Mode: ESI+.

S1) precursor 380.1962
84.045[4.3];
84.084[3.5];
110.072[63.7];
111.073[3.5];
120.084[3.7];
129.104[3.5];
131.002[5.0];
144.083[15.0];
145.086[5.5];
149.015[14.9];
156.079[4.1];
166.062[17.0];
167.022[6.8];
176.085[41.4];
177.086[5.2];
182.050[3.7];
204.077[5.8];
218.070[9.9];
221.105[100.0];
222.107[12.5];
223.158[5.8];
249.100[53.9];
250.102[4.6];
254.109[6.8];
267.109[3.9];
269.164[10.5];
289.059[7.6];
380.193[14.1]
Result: The ion is C17H26N5O5+. Class: Polypeptides. Confidence 1.00. It comes off at 123 s.
Annotated peaks: 380.193 C17H26N5O5+ precursor; 269.164 C12H21N4O3+; 249.100 C11H13N4O3+; 221.105 C10H13N4O2+; 218.070 C9H8N5O2+; 204.077 C10H10N3O2+; 166.062 C7H8N3O2+; 144.083 C10H10N+; 110.072 C5H8N3+; 84.045 C4H6NO+

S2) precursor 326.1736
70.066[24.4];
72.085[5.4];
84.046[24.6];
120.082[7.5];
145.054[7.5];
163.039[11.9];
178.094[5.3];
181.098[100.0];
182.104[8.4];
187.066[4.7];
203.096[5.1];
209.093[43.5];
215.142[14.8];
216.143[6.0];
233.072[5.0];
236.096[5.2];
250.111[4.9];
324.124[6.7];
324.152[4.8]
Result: The ion is C15H24N3O5+. Confidence 1.00. It comes off at 128 s.
Annotated peaks: 250.111 C13H16NO4+; 215.142 C10H19N2O3+; 209.093 C10H13N2O3+; 181.098 C9H13N2O2+; 120.082 C8H10N+; 84.046 C4H6NO+; 70.066 C4H8N+
Possible structures (probability): Glu-Pro-Val, CC(C)C(NC(=O)C1CCCN1C(=O)C(N)CCC(=O)O)C(=O)O as [M+H-H2O]+ 17%; CC(C)C(NC(=O)C1CCCN1C(=O)C1CCC(=O)N1)C(=O)O as [M+H]+ (in silico) 5%; CCCC(NC(=O)C1CCCN1C(=O)C1CCC(=O)N1)C(=O)O as [M+H]+ (in silico) 3%; none of these 75%

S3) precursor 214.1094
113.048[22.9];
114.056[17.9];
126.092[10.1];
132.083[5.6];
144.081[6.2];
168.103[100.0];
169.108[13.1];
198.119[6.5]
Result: Likely formula C10H15NO4 ([M+H]+, ion C10H16NO4+). Class: Carboxylic acids and derivatives. Confidence 0.82. It comes off at 127 s.
Annotated peaks: 168.103 C9H14NO2+; 132.083 C9H10N+; 126.092 C7H12NO+; 114.056 C5H8NO2+

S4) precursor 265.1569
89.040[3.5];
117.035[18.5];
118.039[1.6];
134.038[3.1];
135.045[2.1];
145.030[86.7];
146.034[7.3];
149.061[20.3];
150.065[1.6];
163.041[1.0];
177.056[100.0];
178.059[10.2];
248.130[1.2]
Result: Level 2: Feruloylputrescine | C14H20N2O3 | [M+H]+ | COc1cc(C=CC(=O)NCCCCN)ccc1O. It comes off at 118 s.
Annotated peaks: 248.130 C14H18NO3+; 177.056 C10H9O3+ feruloyl acylium; 149.061 C9H9O2+ from *C=Cc1ccc(O)c(OC)c1; 145.030 C9H5O2+; 135.045 C8H7O2+; 117.035 C8H5O+; 89.040 C7H5+

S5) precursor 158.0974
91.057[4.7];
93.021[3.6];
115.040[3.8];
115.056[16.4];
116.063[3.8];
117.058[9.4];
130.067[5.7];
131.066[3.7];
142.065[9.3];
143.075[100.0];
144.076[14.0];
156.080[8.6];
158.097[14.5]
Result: The ion is C11H12N+. May be an in-source fragment. Confidence 1.00. It comes off at 116 s.
Annotated peaks: 158.097 C11H12N+ precursor; 142.065 C10H8N+; 130.067 C9H8N+; 115.056 C9H7+

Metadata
Source given for the study: food fermentation metagenome
Instrument: maXis
Study design: Untargeted LC-MS/MS metabolomics of commercial and homemade fermented beverages and related liquid foods (beer, wine, kombucha, spirits, kefir and others) from the Global FoodOmics project. Samples differ by product type and there is no experimental intervention.
Preparation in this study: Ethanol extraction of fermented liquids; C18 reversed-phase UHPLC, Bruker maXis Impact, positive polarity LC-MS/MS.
Sample: method: C18 RP-UHPLC, positive mode, maXis Impact; setting: beverage; food ontology: complex; extract: ethanol; material: Beer
Title: GFOP - Food - Plate3 fermentedLQ
MassIVE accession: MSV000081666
